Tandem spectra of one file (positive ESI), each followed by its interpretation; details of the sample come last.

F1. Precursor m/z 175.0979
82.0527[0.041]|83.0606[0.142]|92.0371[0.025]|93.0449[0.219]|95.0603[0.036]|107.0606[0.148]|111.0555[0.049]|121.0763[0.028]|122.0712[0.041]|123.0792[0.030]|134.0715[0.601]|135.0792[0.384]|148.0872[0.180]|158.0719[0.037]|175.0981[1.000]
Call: Composition C9H11N4+; not identified further. Retention time: 765 s.
Peaks: 83.0606 C4H7N2+; 93.0449 C5H5N2+; 95.0603 C5H7N2+; 107.0606 C6H7N2+; 121.0763 C7H9N2+; 122.0712 C6H8N3+; 134.0715 C7H8N3+; 135.0792 C7H9N3+•; 148.0872 C8H10N3+; 158.0719 C9H8N3+; 175.0981 C9H11N4+ precursor

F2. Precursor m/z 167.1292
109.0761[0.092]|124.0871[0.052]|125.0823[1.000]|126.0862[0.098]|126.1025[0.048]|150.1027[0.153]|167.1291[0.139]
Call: Likely formula C8H14N4 ([M+H]+, ion C8H15N4+). Retention time: 770 s.
Peaks: 109.0761 C6H9N2+; 124.0871 C6H10N3+; 125.0823 C5H9N4+; 126.1025 C6H12N3+; 150.1027 C8H12N3+; 167.1291 C8H15N4+ precursor

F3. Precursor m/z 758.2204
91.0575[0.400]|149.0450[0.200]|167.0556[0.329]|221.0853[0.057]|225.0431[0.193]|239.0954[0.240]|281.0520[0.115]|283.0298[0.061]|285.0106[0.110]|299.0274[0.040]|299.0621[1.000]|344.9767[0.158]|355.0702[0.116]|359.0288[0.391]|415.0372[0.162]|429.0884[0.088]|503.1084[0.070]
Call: Unknown. Retention time: 757 s.

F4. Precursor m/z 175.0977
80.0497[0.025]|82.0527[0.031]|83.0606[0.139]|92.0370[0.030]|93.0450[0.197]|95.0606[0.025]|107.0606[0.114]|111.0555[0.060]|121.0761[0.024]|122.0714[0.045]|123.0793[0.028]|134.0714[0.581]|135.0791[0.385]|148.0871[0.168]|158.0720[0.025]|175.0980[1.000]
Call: Composition C9H11N4+; not identified further. Retention time: 759 s.
Peaks: 80.0497 C5H6N+; 83.0606 C4H7N2+; 93.0450 C5H5N2+; 95.0606 C5H7N2+; 107.0606 C6H7N2+; 121.0761 C7H9N2+; 122.0714 C6H8N3+; 134.0714 C7H8N3+; 135.0791 C7H9N3+•; 148.0871 C8H10N3+; 158.0720 C9H8N3+; 175.0980 C9H11N4+ precursor

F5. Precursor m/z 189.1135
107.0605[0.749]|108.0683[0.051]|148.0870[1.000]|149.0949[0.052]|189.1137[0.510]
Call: Composition C10H13N4+; not identified further. Retention time: 766 s.
Peaks: 107.0605 C6H7N2+; 148.0870 C8H10N3+; 189.1137 C10H13N4+ precursor

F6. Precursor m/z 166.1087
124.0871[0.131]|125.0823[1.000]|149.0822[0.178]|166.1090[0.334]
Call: Composition C7H12N5+; not identified further. Retention time: 760 s.
Peaks: 124.0871 C6H10N3+; 125.0823 C5H9N4+; 149.0822 C7H9N4+; 166.1090 C7H12N5+ precursor

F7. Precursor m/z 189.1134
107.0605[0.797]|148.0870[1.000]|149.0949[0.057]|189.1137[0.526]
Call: Composition C10H13N4+; not identified further. Retention time: 759 s.
Peaks: 107.0605 C6H7N2+; 148.0870 C8H10N3+; 189.1137 C10H13N4+ precursor

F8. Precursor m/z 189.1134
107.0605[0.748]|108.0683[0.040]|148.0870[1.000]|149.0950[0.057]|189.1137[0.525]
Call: Composition C10H13N4+; not identified further. Retention time: 772 s.
Peaks: 107.0605 C6H7N2+; 148.0870 C8H10N3+; 189.1137 C10H13N4+ precursor

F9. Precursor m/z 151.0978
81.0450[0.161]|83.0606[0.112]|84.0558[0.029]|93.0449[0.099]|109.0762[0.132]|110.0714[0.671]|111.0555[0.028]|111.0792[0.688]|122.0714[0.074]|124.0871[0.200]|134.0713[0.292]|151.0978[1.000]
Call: Composition C7H11N4+; not identified further. Retention time: 771 s.
Peaks: 81.0450 C4H5N2+; 83.0606 C4H7N2+; 84.0558 C3H6N3+; 93.0449 C5H5N2+; 109.0762 C6H9N2+; 110.0714 C5H8N3+; 122.0714 C6H8N3+; 124.0871 C6H10N3+; 134.0713 C7H8N3+; 151.0978 C7H11N4+ precursor

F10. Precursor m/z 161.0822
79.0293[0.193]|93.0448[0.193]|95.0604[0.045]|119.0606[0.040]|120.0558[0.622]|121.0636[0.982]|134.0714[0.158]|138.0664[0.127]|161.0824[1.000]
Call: Composition C8H9N4+; not identified further. Retention time: 769 s.
Peaks: 79.0293 C4H3N2+; 93.0448 C5H5N2+; 95.0604 C5H7N2+; 119.0606 C7H7N2+; 120.0558 C6H6N3+; 121.0636 C6H7N3+•; 134.0714 C7H8N3+; 161.0824 C8H9N4+ precursor

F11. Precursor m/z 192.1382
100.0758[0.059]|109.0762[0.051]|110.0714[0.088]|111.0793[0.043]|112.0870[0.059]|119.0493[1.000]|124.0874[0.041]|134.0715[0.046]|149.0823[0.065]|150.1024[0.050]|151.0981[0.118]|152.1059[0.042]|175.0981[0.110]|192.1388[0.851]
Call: Composition C12H18NO+; not identified further. Likely class: Benzene and substituted derivatives. Retention time: 763 s.
Peaks: 100.0758 C5H10NO+; 119.0493 C8H7O+; 192.1388 C12H18NO+ precursor

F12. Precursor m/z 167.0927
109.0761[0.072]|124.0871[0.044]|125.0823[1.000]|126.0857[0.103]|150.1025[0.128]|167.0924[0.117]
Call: Likely formula C7H10N4O ([M+H]+, ion C7H11N4O+). Likely class: Organonitrogen compounds. Retention time: 761 s.
Candidates for C7H10N4O [M+H]+, with the chance of each: CC(=O)Nc1nc(C)nc(C)n1 (in silico) 0.06; CC(=O)Nc1nnc(C)c(C)n1 (in silico) 0.05; N-[6-(methylamino)pyrimidin-4-yl]acetamide, CNc1cc(NC(C)=O)ncn1 0.04; none of these 0.85
Peaks: 109.0761 C6H9N2+; 124.0871 C6H10N3+; 125.0823 C5H9N4+; 167.0924 C7H11N4O+ precursor

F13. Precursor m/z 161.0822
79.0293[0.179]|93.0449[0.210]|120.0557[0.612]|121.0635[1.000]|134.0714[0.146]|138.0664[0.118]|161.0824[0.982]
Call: Composition C8H9N4+; not identified further. Retention time: 762 s.
Peaks: 79.0293 C4H3N2+; 93.0449 C5H5N2+; 120.0557 C6H6N3+; 121.0635 C6H7N3+•; 134.0714 C7H8N3+; 161.0824 C8H9N4+ precursor

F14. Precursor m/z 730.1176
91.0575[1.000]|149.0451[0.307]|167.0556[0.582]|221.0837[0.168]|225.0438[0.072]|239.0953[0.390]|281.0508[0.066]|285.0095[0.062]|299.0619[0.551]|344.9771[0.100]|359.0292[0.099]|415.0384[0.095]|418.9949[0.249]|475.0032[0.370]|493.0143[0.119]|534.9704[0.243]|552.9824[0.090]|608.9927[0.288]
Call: No annotation. Retention time: 767 s.

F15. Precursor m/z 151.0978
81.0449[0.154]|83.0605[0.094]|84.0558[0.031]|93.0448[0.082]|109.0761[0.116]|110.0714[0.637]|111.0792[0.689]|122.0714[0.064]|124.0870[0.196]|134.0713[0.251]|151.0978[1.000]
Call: Composition C7H11N4+; not identified further. Retention time: 763 s.
Peaks: 81.0449 C4H5N2+; 83.0605 C4H7N2+; 84.0558 C3H6N3+; 93.0448 C5H5N2+; 109.0761 C6H9N2+; 110.0714 C5H8N3+; 122.0714 C6H8N3+; 124.0870 C6H10N3+; 134.0713 C7H8N3+; 151.0978 C7H11N4+ precursor

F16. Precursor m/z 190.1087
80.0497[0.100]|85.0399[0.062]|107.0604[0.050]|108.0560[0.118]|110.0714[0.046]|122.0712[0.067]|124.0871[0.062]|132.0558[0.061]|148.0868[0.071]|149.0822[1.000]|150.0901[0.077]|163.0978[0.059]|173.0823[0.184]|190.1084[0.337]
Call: Composition C9H12N5+; not identified further. Retention time: 769 s.
Peaks: 80.0497 C5H6N+; 107.0604 C6H7N2+; 108.0560 C5H6N3+; 110.0714 C5H8N3+; 122.0712 C6H8N3+; 124.0871 C6H10N3+; 132.0558 C7H6N3+; 148.0868 C8H10N3+; 149.0822 C7H9N4+; 163.0978 C8H11N4+; 173.0823 C9H9N4+; 190.1084 C9H12N5+ precursor

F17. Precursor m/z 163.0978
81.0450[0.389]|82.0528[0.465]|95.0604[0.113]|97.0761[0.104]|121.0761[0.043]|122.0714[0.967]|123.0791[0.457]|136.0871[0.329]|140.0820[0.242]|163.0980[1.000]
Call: Composition C8H11N4+; not identified further. Retention time: 768 s.
Peaks: 81.0450 C4H5N2+; 95.0604 C5H7N2+; 97.0761 C5H9N2+; 121.0761 C7H9N2+; 122.0714 C6H8N3+; 123.0791 C6H9N3+•; 136.0871 C7H10N3+; 163.0980 C8H11N4+ precursor

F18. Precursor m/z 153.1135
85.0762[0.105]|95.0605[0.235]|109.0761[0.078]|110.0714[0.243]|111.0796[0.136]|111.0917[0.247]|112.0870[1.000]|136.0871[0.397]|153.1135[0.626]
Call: Composition C7H13N4+; not identified further. Retention time: 761 s.
Peaks: 85.0762 C4H9N2+; 95.0605 C5H7N2+; 109.0761 C6H9N2+; 110.0714 C5H8N3+; 111.0917 C6H11N2+; 112.0870 C5H10N3+; 136.0871 C7H10N3+; 153.1135 C7H13N4+ precursor

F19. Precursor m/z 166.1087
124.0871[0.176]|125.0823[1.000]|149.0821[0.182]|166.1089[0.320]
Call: Composition C7H12N5+; not identified further. Retention time: 771 s.
Peaks: 124.0871 C6H10N3+; 125.0823 C5H9N4+; 149.0821 C7H9N4+; 166.1089 C7H12N5+ precursor

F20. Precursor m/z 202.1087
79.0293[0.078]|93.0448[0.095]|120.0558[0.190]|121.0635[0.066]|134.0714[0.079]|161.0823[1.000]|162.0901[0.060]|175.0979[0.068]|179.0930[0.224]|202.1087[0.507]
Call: Composition C10H12N5+; not identified further. Retention time: 762 s.
Peaks: 79.0293 C4H3N2+; 93.0448 C5H5N2+; 120.0558 C6H6N3+; 134.0714 C7H8N3+; 161.0823 C8H9N4+; 175.0979 C9H11N4+; 202.1087 C10H12N5+ precursor

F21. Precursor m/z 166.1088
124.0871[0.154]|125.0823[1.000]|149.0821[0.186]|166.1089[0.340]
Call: Composition C7H12N5+; not identified further. Retention time: 765 s.
Peaks: 124.0871 C6H10N3+; 125.0823 C5H9N4+; 149.0821 C7H9N4+; 166.1089 C7H12N5+ precursor

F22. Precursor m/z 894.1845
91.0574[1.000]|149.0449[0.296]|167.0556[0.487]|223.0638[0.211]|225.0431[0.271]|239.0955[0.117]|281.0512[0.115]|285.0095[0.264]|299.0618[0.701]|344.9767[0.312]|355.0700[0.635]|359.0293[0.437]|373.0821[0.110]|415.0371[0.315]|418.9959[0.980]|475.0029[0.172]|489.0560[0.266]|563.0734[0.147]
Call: Unassigned. Retention time: 767 s.

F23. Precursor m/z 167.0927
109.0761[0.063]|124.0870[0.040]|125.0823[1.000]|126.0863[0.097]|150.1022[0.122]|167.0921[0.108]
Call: Likely formula C7H10N4O ([M+H]+, ion C7H11N4O+). Likely class: Organonitrogen compounds. Retention time: 768 s.
Candidates for C7H10N4O [M+H]+, with the chance of each: CC(=O)Nc1nc(C)nc(C)n1 (in silico) 0.06; CC(=O)Nc1nnc(C)c(C)n1 (in silico) 0.05; N-[6-(methylamino)pyrimidin-4-yl]acetamide, CNc1cc(NC(C)=O)ncn1 0.04; none of these 0.85
Peaks: 109.0761 C6H9N2+; 124.0870 C6H10N3+; 125.0823 C5H9N4+; 167.0921 C7H11N4O+ precursor

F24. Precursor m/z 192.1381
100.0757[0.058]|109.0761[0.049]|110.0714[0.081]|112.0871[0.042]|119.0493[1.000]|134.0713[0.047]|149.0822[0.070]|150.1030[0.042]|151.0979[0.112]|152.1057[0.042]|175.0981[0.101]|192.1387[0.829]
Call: Composition C12H18NO+; not identified further. Likely class: Benzene and substituted derivatives. Retention time: 757 s.
Peaks: 100.0757 C5H10NO+; 119.0493 C8H7O+; 192.1387 C12H18NO+ precursor

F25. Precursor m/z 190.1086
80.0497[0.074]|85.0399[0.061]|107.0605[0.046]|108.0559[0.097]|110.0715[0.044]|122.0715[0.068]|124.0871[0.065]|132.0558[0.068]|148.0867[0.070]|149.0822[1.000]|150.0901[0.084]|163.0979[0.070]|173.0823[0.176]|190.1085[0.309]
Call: Composition C9H12N5+; not identified further. Retention time: 757 s.
Peaks: 80.0497 C5H6N+; 107.0605 C6H7N2+; 108.0559 C5H6N3+; 110.0715 C5H8N3+; 122.0715 C6H8N3+; 124.0871 C6H10N3+; 132.0558 C7H6N3+; 148.0867 C8H10N3+; 149.0822 C7H9N4+; 163.0979 C8H11N4+; 173.0823 C9H9N4+; 190.1085 C9H12N5+ precursor

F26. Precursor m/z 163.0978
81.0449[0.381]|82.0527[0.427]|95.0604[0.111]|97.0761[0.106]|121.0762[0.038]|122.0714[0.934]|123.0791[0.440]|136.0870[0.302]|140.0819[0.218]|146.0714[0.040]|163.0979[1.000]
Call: Composition C8H11N4+; not identified further. Retention time: 762 s.
Peaks: 81.0449 C4H5N2+; 95.0604 C5H7N2+; 97.0761 C5H9N2+; 121.0762 C7H9N2+; 122.0714 C6H8N3+; 123.0791 C6H9N3+•; 136.0870 C7H10N3+; 146.0714 C8H8N3+; 163.0979 C8H11N4+ precursor

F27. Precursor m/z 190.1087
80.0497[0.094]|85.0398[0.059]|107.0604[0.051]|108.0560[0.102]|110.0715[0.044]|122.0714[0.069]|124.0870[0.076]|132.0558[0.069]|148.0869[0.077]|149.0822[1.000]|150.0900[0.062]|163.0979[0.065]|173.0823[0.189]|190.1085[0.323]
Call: Composition C9H12N5+; not identified further. Retention time: 763 s.
Peaks: 80.0497 C5H6N+; 107.0604 C6H7N2+; 108.0560 C5H6N3+; 110.0715 C5H8N3+; 122.0714 C6H8N3+; 124.0870 C6H10N3+; 132.0558 C7H6N3+; 148.0869 C8H10N3+; 149.0822 C7H9N4+; 163.0979 C8H11N4+; 173.0823 C9H9N4+; 190.1085 C9H12N5+ precursor

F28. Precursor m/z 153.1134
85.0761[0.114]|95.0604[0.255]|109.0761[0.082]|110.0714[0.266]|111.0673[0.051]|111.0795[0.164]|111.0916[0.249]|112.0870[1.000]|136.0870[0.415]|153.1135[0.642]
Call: Composition C7H13N4+; not identified further. Retention time: 767 s.
Peaks: 85.0761 C4H9N2+; 95.0604 C5H7N2+; 109.0761 C6H9N2+; 110.0714 C5H8N3+; 111.0673 C4H7N4+; 111.0916 C6H11N2+; 112.0870 C5H10N3+; 136.0870 C7H10N3+; 153.1135 C7H13N4+ precursor

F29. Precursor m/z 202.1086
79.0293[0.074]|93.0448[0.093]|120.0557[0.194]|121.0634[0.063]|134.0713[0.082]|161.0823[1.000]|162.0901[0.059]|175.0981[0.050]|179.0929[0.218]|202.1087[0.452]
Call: Composition C10H12N5+; not identified further. Retention time: 768 s.
Peaks: 79.0293 C4H3N2+; 93.0448 C5H5N2+; 120.0557 C6H6N3+; 134.0713 C7H8N3+; 161.0823 C8H9N4+; 175.0981 C9H11N4+; 202.1087 C10H12N5+ precursor

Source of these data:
Instrument: Q Exactive
Study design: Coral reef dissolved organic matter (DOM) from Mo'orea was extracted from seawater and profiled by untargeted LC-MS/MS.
Method: Q Exactive LC-MS/MS, PPL extract
Run type: blank
Title: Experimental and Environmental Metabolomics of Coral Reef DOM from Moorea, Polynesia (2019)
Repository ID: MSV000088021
